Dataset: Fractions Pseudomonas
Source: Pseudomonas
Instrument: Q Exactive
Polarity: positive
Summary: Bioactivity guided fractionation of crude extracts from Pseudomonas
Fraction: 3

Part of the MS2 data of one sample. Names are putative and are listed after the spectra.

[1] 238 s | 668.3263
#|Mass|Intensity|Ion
1|293.1103|31|
2|311.1205|97|
3|412.1840|89|
4|440.1793|32|
5|458.1891|127|
6|485.2363|25|C23H34N4NaO6+
7|525.2676|77|C26H38N4NaO6+
8|571.2731|140|
9|650.3154|23|C32H45N5NaO8+
10|668.3261|1000|precursor
[2] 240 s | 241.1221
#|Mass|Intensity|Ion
1|141.0697|70|C11H9+
2|153.0698|45|C12H9+
3|165.0697|52|C13H9+
4|166.0776|116|C13H10+•
5|167.0854|54|C13H11+
6|179.0854|80|C14H11+
7|181.1010|1000|C14H13+
8|195.1167|177|C15H15+
9|223.1117|46|C16H15O+
10|241.1221|90|precursor
[3] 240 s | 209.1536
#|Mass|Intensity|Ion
1|81.0700|143|C6H9+
2|93.0698|372|C7H9+
3|107.0854|186|C8H11+
4|111.0804|189|C7H11O+
5|123.0803|127|C8H11O+
6|125.0596|443|C7H9O2+
7|135.0803|133|C9H11O+
8|173.1324|114|C13H17+
9|191.1428|182|C13H19O+
10|209.1534|1000|precursor
[4] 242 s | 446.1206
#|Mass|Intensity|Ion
1|137.0054|318|C7H5OS+
2|161.0709|130|C9H9N2O+
3|173.0708|88|C10H9N2O+
4|178.0320|75|C9H8NOS+
5|190.0319|253|C10H8NOS+
6|207.0583|122|C10H11N2OS+
7|208.0426|1000|C10H10NO2S+
8|222.0581|92|C11H12NO2S+
9|396.0835|126|C20H18N3O2S2+
10|414.0936|257|C20H20N3O3S2+
[5] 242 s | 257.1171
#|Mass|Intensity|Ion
1|97.0284|239|C5H5O2+
2|141.0697|324|C11H9+
3|143.0854|280|C11H11+
4|155.0853|409|C12H11+
5|169.1011|526|C13H13+
6|179.0854|409|C14H11+
7|181.0646|225|C13H9O+
8|193.1010|618|C15H13+
9|197.0958|1000|C14H13O+
10|211.1116|205|C15H15O+
[6] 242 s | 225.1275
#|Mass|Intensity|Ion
1|141.0698|172|C11H9+
2|155.0853|128|C12H11+
3|165.0699|100|C13H9+
4|169.1012|222|C13H13+
5|179.0852|104|C14H11+
6|181.1010|183|C14H13+
7|183.1168|103|C14H15+
8|197.1320|85|C15H17+
9|207.1168|383|C16H15+
10|225.1274|1000|precursor
[7] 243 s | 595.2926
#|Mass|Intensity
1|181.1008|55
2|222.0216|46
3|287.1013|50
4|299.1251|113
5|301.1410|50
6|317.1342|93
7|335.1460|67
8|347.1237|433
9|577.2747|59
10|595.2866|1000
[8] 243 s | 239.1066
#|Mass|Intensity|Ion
1|141.0696|60|C11H9+
2|155.0853|37|
3|169.1011|185|C13H13+
4|178.0775|146|C14H10+•
5|179.0854|237|C14H11+
6|181.0646|398|C13H9O+
7|193.1010|1000|C15H13+
8|197.0958|526|C14H13O+
9|221.0961|436|C16H13O+
10|239.1064|241|precursor

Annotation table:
1 (668.3263): Ion C32H47N5NaO9+, likely [M+Na]+ of C32H47N5O9; structure open. Likely class: Polypeptides.
2 (241.1221): Composition C16H17O2+; not identified further. (p = 1.00)
3 (209.1536): Composition C13H21O2+; not identified further. (p = 1.00)
4 (446.1206): Ion C21H24N3O4S2+, likely [M+H]+ of C21H23N3O4S2; structure open. (p = 0.99)
5 (257.1171): Composition C16H17O3+; not identified further. (p = 1.00)
6 (225.1275): Composition C16H17O+; not identified further.
7 (595.2926): No confident match or formula.
8 (239.1066): Composition C16H15O2+; not identified further. (p = 0.99)
